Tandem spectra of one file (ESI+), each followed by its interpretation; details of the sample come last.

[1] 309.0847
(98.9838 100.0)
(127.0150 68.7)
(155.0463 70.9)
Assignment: The ion is C8H23O8P2+. Class: Organic phosphoric acids and derivatives. Estimated probability 0.95. Retention time: 25 s.
Peak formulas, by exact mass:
155.0463 = C4H12O4P+ loss of C4H11O4P
127.0150 = C2H8O4P+ loss of C6H15O4P
98.9838 = H4O4P+

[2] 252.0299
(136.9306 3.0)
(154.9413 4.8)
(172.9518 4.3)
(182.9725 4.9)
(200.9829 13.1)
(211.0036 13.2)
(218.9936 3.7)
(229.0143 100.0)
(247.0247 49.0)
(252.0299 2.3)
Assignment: Not annotated. Retention time: 25 s.

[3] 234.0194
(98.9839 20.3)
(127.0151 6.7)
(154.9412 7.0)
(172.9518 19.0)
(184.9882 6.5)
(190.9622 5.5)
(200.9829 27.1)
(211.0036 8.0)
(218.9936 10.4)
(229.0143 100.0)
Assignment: Not annotated. Retention time: 28 s.

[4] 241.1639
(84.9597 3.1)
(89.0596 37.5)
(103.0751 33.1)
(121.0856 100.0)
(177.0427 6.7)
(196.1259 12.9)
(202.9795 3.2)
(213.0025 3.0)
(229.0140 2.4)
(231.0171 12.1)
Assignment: The ion is C10H25O6+. Another ion of the same compound would help confirm this. Estimated probability 0.98. Retention time: 31 s.
Peak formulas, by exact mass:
121.0856 = C5H13O3+ loss of C5H12O3
103.0751 = C5H11O2+ loss of C5H14O4
89.0596 = C4H9O2+ loss of C6H16O4

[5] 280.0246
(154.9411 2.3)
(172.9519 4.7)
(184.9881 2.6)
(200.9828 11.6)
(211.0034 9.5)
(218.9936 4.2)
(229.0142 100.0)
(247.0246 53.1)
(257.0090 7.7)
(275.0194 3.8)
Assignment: No annotation. Retention time: 34 s.

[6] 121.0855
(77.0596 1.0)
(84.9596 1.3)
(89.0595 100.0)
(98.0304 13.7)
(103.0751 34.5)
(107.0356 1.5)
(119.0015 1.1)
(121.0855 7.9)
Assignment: The ion is C5H13O3+. Class: Organooxygen compounds. Estimated probability 1.00. Retention time: 34 s.
Peak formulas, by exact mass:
121.0855 = C5H13O3+ precursor
103.0751 = C5H11O2+ loss of H2O
89.0595 = C4H9O2+ loss of CH4O

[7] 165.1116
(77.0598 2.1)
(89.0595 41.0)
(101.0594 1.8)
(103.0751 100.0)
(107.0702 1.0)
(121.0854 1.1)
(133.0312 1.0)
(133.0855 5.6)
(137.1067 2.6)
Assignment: The ion is C7H17O4+. Estimated probability 1.00. Retention time: 45 s.
Peak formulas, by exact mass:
133.0855 = C6H13O3+ loss of CH4O
103.0751 = C5H11O2+ loss of C2H6O2
89.0595 = C4H9O2+ loss of C3H8O2

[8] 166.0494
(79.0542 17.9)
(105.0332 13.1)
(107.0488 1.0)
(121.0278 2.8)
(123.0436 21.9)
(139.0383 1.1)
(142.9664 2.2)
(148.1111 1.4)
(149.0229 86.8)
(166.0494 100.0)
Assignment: The ion is C8H8NO3+. Estimated probability 1.00. Retention time: 52 s.
Peak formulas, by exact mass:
166.0494 = C8H8NO3+ precursor
149.0229 = C8H5O3+ loss of NH3
123.0436 = C7H7O2+ loss of HNCO
105.0332 = C7H5O+ loss of CH3NO2
79.0542 = C6H7+ loss of C2HNO3

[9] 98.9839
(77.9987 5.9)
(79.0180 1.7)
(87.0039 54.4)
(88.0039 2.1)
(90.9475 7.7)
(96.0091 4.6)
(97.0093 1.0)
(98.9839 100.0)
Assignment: Unassigned. Retention time: 54 s.

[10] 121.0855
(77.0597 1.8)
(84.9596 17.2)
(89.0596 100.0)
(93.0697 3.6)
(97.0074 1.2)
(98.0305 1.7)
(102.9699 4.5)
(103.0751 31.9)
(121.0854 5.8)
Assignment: The ion is C5H13O3+. Class: Organooxygen compounds. Estimated probability 1.00. Retention time: 63 s.
Peak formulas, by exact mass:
121.0854 = C5H13O3+ precursor
103.0751 = C5H11O2+ loss of H2O
89.0596 = C4H9O2+ loss of CH4O

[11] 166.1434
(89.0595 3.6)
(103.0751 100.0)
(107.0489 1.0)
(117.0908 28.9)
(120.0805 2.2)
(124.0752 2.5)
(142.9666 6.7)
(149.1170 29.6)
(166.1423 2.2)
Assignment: Likely formula C7H16O3 ([M+NH4]+, ion C7H20NO3+). Estimated probability 0.98. Retention time: 107 s.
Peak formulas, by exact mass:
166.1423 = C7H20NO3+ precursor
149.1170 = C7H17O3+ loss of NH3
117.0908 = C6H13O2+ loss of CH7NO
103.0751 = C5H11O2+ loss of C2H9NO
Chance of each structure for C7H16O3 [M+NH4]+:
1-ethoxy-2-(2-methoxyethoxy)ethane, CCOCCOCCOC: 0.07
1-ethoxy-2,3-dimethoxypropane, CCOCC(COC)OC: 0.03
none of these: 0.90

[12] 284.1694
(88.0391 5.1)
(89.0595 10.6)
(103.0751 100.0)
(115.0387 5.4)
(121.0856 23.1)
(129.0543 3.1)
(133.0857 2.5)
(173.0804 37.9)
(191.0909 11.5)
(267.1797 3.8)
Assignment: The ion is C11H26NO7+. Estimated probability 0.96. Retention time: 114 s.
Peak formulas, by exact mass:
191.0909 = C8H15O5+ loss of C3H11NO2
173.0804 = C8H13O4+ loss of C3H13NO3
121.0856 = C5H13O3+ loss of C6H13NO4
115.0387 = C5H7O3+ loss of C6H19NO4
103.0751 = C5H11O2+ loss of C6H15NO5
89.0595 = C4H9O2+ loss of C7H17NO5

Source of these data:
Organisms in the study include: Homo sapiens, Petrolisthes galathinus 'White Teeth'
Instrument: Q Exactive
This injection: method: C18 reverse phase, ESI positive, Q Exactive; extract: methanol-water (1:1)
Study: phase2 1000 teeth
MassIVE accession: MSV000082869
